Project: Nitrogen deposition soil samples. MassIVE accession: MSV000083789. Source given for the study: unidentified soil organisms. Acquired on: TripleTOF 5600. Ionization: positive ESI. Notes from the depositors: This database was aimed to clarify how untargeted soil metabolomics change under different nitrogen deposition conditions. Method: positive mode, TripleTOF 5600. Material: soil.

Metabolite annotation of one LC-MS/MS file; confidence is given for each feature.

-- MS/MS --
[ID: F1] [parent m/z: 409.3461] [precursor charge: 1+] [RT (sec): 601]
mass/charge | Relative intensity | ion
55.056 | 4 | 
67.056 | 4 | C5H7+
69.071 | 11 | C5H9+
79.057 | 4 | 
81.071 | 14 | C6H9+
83.086 | 8 | C6H11+
91.055 | 4 | C7H7+
93.071 | 8 | C7H9+
95.086 | 19 | C7H11+
97.102 | 7 | C7H13+
105.069 | 4 | 
107.085 | 6 | C8H11+
109.102 | 13 | C8H13+
121.065 | 100 | C8H9O+
121.099 | 5 | 
123.117 | 7 | C9H15+
133.064 | 4 | 
135.081 | 9 | C9H11O+
135.116 | 9 | C10H15+
137.133 | 5 | C10H17+
145.067 | 3 | 
147.081 | 15 | C10H11O+
149.132 | 7 | C11H17+
159.080 | 4 | C11H11O+
161.097 | 9 | C11H13O+
163.148 | 9 | C12H19+
173.096 | 13 | C12H13O+
177.165 | 11 | C13H21+
187.109 | 7 | 
191.183 | 4 | 
201.130 | 4 | 
275.274 | 8 | C20H35+
283.206 | 3 | 
297.226 | 3 | 
311.243 | 6 | 
409.346 | 29 | precursor
Annotation: Likely formula C29H44O ([M+H]+, ion C29H45O+). Likely class: Steroids and steroid derivatives.
Ranked candidates for C29H44O [M+H]+: 14% C=C(C)C(CC)CCC(C)C1CCC2C3CCC4=CC(=O)C=CC4(C)C3CCC12C (in silico) | 86% other

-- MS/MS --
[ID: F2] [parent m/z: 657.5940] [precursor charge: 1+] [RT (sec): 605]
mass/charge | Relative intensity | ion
105.071 | 11 | C8H9+
117.070 | 2 | 
122.096 | 2 | 
131.086 | 3 | 
355.300 | 7 | C25H39O+
358.310 | 69 | C24H40NO+
367.303 | 4 | 
375.337 | 30 | C24H43N2O+
384.327 | 49 | C26H42NO+
401.353 | 34 | C26H45N2O+
639.580 | 100 | C42H75N2O2+ (H2O lost)
640.580 | 4 | 
640.603 | 3 | 
657.590 | 25 | precursor
Annotation: Best ion formula, uncertain: C42H77N2O3+. Likely class: Fatty Acyls.

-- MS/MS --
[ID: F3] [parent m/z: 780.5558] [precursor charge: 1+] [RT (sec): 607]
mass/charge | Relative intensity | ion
119.084 | 1 | 
184.075 | 32 | 
227.196 | 1 | 
280.262 | 4 | C18H34NO+
381.381 | 8 | 
390.215 | 1 | 
520.497 | 5 | 
542.492 | 5 | C36H64NO2+
591.515 | 6 | 
591.534 | 10 | C38H71O4+
681.627 | 13 | 
681.663 | 8 | 
727.586 | 1 | 
745.599 | 1 | 
745.639 | 3 | 
763.678 | 3 | 
770.520 | 3 | 
780.555 | 100 | precursor
Annotation: [M+H]+ of PC 36:5, C44H78NO8P (rule-based lipid annotation).

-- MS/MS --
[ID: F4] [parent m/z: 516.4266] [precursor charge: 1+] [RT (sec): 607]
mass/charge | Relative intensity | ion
57.075 | 2 | 
67.056 | 5 | 
71.084 | 7 | C5H11+
109.103 | 9 | C8H13+
127.113 | 16 | C8H15O+
127.121 | 10 | 
327.247 | 47 | 
355.286 | 100 | C21H39O4+
Annotation: Likely formula C29H54O6 ([M+NH4]+, ion C29H58NO6+). Likely class: Glycerolipids.

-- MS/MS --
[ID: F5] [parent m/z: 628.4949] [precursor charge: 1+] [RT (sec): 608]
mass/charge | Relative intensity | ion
67.056 | 4 | 
79.056 | 5 | 
81.073 | 4 | 
95.087 | 6 | C7H11+
105.070 | 8 | C8H9+
107.086 | 4 | 
119.085 | 6 | C9H11+
121.102 | 4 | C9H13+
129.067 | 5 | 
133.103 | 6 | 
135.118 | 5 | C10H15+
145.102 | 5 | C11H13+
147.119 | 4 | 
149.134 | 4 | 
171.116 | 4 | 
173.137 | 8 | 
175.154 | 4 | 
239.182 | 4 | 
241.196 | 5 | C18H25+
259.208 | 14 | C18H27O+
311.261 | 3 | 
331.231 | 5 | 
333.244 | 8 | C21H33O3+
333.270 | 5 | 
335.260 | 100 | C21H35O3+
337.278 | 28 | 
574.507 | 5 | 
575.494 | 11 | 
592.583 | 8 | 
593.445 | 14 | 
593.489 | 4 | 
593.509 | 6 | 
610.483 | 4 | 
611.453 | 7 | 
611.464 | 7 | C39H63O5+ (NH3 lost)
611.484 | 5 | 
Annotation: Composition C39H66NO5+; not identified further. Likely class: Glycerolipids.

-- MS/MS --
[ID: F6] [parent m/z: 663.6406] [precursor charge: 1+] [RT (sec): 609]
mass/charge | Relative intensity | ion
100.113 | 5 | C6H14N+
364.360 | 12 | C24H46NO+
381.385 | 39 | C24H49N2O+
645.630 | 100 | C42H81N2O2+ (H2O lost)
663.642 | 38 | precursor
Annotation: Best ion formula, uncertain: C42H83N2O3+. Likely class: Fatty Acyls.

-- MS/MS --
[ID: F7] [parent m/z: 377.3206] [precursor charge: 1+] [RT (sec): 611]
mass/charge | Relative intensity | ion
41.048 | 7 | 
55.056 | 6 | 
57.072 | 8 | C4H9+
67.054 | 6 | C5H7+
69.071 | 42 | C5H9+
81.071 | 17 | C6H9+
83.087 | 19 | C6H11+
95.086 | 5 | C7H11+
109.102 | 15 | C8H13+
119.088 | 4 | 
125.133 | 6 | C9H17+
143.086 | 8 | C11H11+
145.101 | 5 | C11H13+
147.122 | 6 | 
155.087 | 15 | C12H11+
157.103 | 15 | 
159.116 | 11 | C12H15+
171.118 | 8 | C13H15+
181.099 | 6 | 
183.116 | 12 | C14H15+
195.117 | 8 | C15H15+
199.146 | 15 | 
211.149 | 12 | C16H19+
213.165 | 5 | C16H21+
223.144 | 16 | 
225.163 | 10 | C17H21+
227.183 | 6 | 
237.161 | 15 | 
251.182 | 33 | C19H23+
252.191 | 25 | 
253.195 | 21 | C19H25+
267.216 | 5 | 
283.246 | 7 | 
293.228 | 27 | C22H29+ (C6H12 lost)
307.231 | 5 | 
377.321 | 100 | precursor
Annotation: Composition C28H41+; not identified further. Likely class: Steroids and steroid derivatives.

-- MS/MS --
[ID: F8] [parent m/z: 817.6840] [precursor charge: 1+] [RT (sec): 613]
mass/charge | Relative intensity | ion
81.071 | 4 | C6H9+
83.086 | 16 | C6H11+
121.063 | 4 | 
135.116 | 3 | 
139.147 | 6 | C10H19+
191.184 | 4 | 
269.192 | 13 | C19H25O+
271.207 | 2 | 
313.264 | 3 | 
325.253 | 5 | C23H33O+
339.271 | 3 | 
397.159 | 3 | 
409.345 | 100 | C29H45O+
708.601 | 3 | 
708.626 | 3 | 
764.591 | 3 | 
817.675 | 8 | 
Annotation: Composition C58H89O2+; not identified further.

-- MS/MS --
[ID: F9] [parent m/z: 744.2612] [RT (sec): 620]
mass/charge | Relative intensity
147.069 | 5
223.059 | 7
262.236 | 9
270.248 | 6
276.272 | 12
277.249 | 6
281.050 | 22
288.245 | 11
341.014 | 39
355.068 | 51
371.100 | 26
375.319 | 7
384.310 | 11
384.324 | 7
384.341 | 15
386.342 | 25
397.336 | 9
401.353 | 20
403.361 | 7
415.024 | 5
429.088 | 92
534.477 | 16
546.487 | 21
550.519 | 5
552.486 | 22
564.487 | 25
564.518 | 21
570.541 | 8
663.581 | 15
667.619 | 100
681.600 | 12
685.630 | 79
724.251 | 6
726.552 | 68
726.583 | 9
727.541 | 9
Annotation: Unknown.

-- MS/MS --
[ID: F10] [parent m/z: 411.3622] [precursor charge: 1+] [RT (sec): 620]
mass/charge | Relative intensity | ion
69.072 | 3 | 
71.087 | 4 | 
77.039 | 2 | 
81.071 | 5 | C6H9+
83.086 | 3 | 
85.102 | 3 | 
95.086 | 7 | C7H11+
97.102 | 3 | 
109.102 | 6 | C8H13+
111.117 | 4 | 
121.065 | 100 | C8H9O+
123.117 | 4 | C9H15+
133.064 | 2 | 
135.081 | 6 | C9H11O+
135.117 | 2 | 
137.133 | 2 | 
147.081 | 13 | C10H11O+
159.080 | 2 | 
161.096 | 9 | C11H13O+
165.163 | 2 | 
173.096 | 3 | 
175.112 | 4 | 
179.180 | 3 | 
289.288 | 2 | 
411.361 | 17 | precursor
Annotation: Composition C29H47O+; not identified further.
Ranked candidates for C29H46O [M+H]+: 40% stigmast-1,4-dien-3-one, CCC(CCC(C)C1CCC2C3CCC4=CC(=O)C=CC4(C)C3CCC12C)C(C)C | 4% 5DFB5B8A-B23B-476A-A16D-E3081D5A7195, CCC(CCC(C)C1CCC2C3CCC4=CC=CC(=O)C4(C)C3CCC12C)C(C)C | 56% other

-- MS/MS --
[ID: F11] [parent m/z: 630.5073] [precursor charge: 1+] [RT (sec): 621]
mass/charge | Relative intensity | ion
81.072 | 8 | 
89.060 | 3 | 
91.052 | 3 | 
93.070 | 5 | C7H9+
95.086 | 9 | C7H11+
97.104 | 4 | 
105.076 | 3 | 
107.089 | 2 | 
109.103 | 4 | C8H13+
119.088 | 8 | 
121.102 | 2 | 
133.100 | 3 | 
135.121 | 4 | 
145.098 | 3 | 
149.132 | 4 | 
159.116 | 4 | C12H15+
161.131 | 5 | C12H17+
181.085 | 3 | 
217.200 | 3 | 
231.213 | 2 | 
259.204 | 6 | C18H27O+
261.222 | 17 | C18H29O+
317.237 | 2 | 
327.290 | 2 | 
333.241 | 11 | C21H33O3+
335.258 | 100 | C21H35O3+
337.274 | 41 | C21H37O3+
514.419 | 4 | 
521.423 | 5 | C32H57O5+
577.518 | 19 | 
594.521 | 8 | 
595.467 | 59 | 
612.392 | 7 | 
613.474 | 30 | 
613.517 | 3 | 
Annotation: Composition C39H68NO5+; not identified further. Likely class: Glycerolipids.

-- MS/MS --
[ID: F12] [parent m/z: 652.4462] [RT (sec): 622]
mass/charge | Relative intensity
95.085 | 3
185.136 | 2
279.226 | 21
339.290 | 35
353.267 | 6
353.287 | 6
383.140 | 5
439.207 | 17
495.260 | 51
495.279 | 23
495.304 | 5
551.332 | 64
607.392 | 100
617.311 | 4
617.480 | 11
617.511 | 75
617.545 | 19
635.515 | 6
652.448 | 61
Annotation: No annotation.

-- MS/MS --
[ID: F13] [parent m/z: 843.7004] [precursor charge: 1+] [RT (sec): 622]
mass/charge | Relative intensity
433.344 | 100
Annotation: Composition C58H92NaO2+; not identified further. This ion alone may not settle the call.

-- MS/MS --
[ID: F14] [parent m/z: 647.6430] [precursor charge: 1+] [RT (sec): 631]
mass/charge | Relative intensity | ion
95.085 | 1 | 
97.068 | 1 | 
100.113 | 8 | C6H14N+
117.139 | 1 | 
296.289 | 1 | 
364.361 | 7 | C24H46NO+
366.371 | 6 | C24H48NO+
381.343 | 1 | 
381.384 | 25 | C24H49N2O+
383.398 | 25 | C24H51N2O+
414.392 | 1 | 
475.320 | 1 | 
476.323 | 1 | 
532.372 | 1 | 
588.448 | 2 | 
591.388 | 1 | 
612.494 | 1 | 
612.531 | 1 | 
629.534 | 1 | 
647.644 | 100 | precursor
Annotation: Likely formula C42H82N2O2 ([M+H]+, ion C42H83N2O2+). Likely class: Fatty Acyls.
Ranked candidates for C42H82N2O2 [M+H]+: 20% CCCCCCCCC=CCCCCCCCC(=O)NCCCCC(C)NC(=O)CCCCCCCCCCCCCCCCC | 13% CCCCCCCCC=CCCCCCCCC(=O)NCCCCCCNC(=O)CCCCCCCCCCCCCCCCC (in silico) | 67% other

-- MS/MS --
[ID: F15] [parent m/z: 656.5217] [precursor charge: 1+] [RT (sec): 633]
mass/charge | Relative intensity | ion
67.056 | 4 | 
71.086 | 4 | C5H11+
81.071 | 12 | C6H9+
83.087 | 12 | C6H11+
105.071 | 12 | C8H9+
119.086 | 6 | C9H11+
123.114 | 6 | 
131.087 | 6 | C10H11+
145.102 | 5 | C11H13+
147.081 | 6 | C10H11O+
161.135 | 7 | 
163.081 | 8 | 
163.146 | 5 | 
171.115 | 7 | 
175.150 | 19 | C13H19+
203.177 | 7 | 
215.186 | 6 | 
225.164 | 6 | C17H21+
245.223 | 4 | 
257.184 | 6 | 
261.222 | 4 | C18H29O+
263.234 | 8 | 
267.206 | 27 | 
285.225 | 12 | 
287.239 | 22 | C20H31O+
335.238 | 7 | C24H31O+
335.261 | 28 | 
337.273 | 100 | C21H37O3+
359.258 | 31 | C23H35O3+
361.288 | 7 | 
384.330 | 5 | C26H42NO+
430.395 | 5 | 
584.545 | 6 | C39H70NO2+ (C2O3 lost)
620.617 | 6 | 
621.495 | 42 | C41H65O4+ (H2O + NH3 lost)
639.498 | 73 | C41H67O5+ (NH3 lost)
Annotation: Composition C41H70NO5+; not identified further. Likely class: Glycerolipids.

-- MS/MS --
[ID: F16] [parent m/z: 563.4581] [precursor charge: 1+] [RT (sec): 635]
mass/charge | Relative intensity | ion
94.066 | 7 | C6H8N+
136.115 | 2 | 
173.084 | 3 | 
178.159 | 4 | 
255.157 | 3 | 
276.232 | 68 | C18H30NO+
297.199 | 4 | 
318.278 | 60 | C21H36NO+
339.241 | 6 | C22H31N2O+
342.314 | 2 | 
360.327 | 100 | C24H42NO+
381.293 | 13 | C25H37N2O+
521.395 | 5 | 
546.252 | 3 | 
563.457 | 74 | precursor
Annotation: Likely formula C37H58N2O2 ([M+H]+, ion C37H59N2O2+). Likely class: Benzene and substituted derivatives.
Ranked candidates for C37H58N2O2 [M+H]+: 15% CCCCCCCCCCCC(=O)N(C(=O)Nc1c(C(C)C)cccc1C(C)C)c1c(C(C)C)cccc1C(C)C (in silico) | 85% other

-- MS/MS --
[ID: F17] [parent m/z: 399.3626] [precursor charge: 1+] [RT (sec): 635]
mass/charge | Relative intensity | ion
69.071 | 2 | 
79.055 | 6 | C6H7+
81.071 | 7 | C6H9+
83.052 | 4 | 
83.087 | 2 | 
93.071 | 3 | C7H9+
95.087 | 6 | 
97.065 | 48 | C6H9O+
97.101 | 3 | C7H13+
105.069 | 3 | C8H9+
107.087 | 4 | C8H11+
109.066 | 64 | C7H9O+
109.100 | 3 | C8H13+
111.117 | 2 | 
119.086 | 2 | 
121.102 | 3 | C9H13+
123.081 | 6 | C8H11O+
123.118 | 2 | 
133.103 | 2 | 
145.103 | 2 | 
147.117 | 2 | 
149.132 | 4 | C11H17+
159.120 | 3 | 
161.131 | 2 | 
163.112 | 2 | 
173.134 | 2 | 
177.126 | 2 | 
199.147 | 3 | C15H19+
201.163 | 3 | C15H21+
213.166 | 3 | C16H21+
217.157 | 2 | 
241.196 | 4 | C18H25+
255.213 | 3 | C19H27+
341.321 | 2 | 
381.353 | 14 | C28H45+ (H2O lost)
399.364 | 100 | precursor
Annotation: Composition C28H47O+; not identified further. Likely class: Steroids and steroid derivatives.

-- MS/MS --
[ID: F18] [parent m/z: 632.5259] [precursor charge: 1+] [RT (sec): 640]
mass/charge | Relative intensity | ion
67.056 | 6 | 
69.073 | 4 | 
81.071 | 8 | C6H9+
93.072 | 4 | 
95.085 | 6 | C7H11+
107.085 | 6 | C8H11+
109.103 | 5 | C8H13+
119.086 | 9 | C9H11+
121.100 | 8 | C9H13+
123.118 | 5 | C9H15+
131.083 | 5 | 
133.101 | 3 | 
135.116 | 5 | C10H15+
147.117 | 4 | C11H15+
149.134 | 5 | C11H17+
159.116 | 4 | 
161.134 | 4 | C12H17+
163.148 | 3 | 
173.134 | 3 | 
175.150 | 3 | 
189.172 | 3 | 
243.212 | 7 | C18H27+
261.223 | 25 | C18H29O+
287.252 | 3 | 
301.245 | 3 | 
311.248 | 5 | 
317.250 | 8 | C21H33O2+
335.260 | 63 | C21H35O3+
337.274 | 100 | C21H37O3+
439.389 | 4 | 
505.450 | 3 | 
523.436 | 4 | 
564.483 | 3 | 
597.490 | 67 | C39H65O4+ (H2O + NH3 lost)
615.478 | 14 | 
615.505 | 49 | C39H67O5+ (NH3 lost)
Annotation: [M+NH4]+ of DG 18:2_18:3, C39H66O5 (rule-based lipid annotation). Chain lengths come from the fragments; sn-positions and double-bond positions are open.
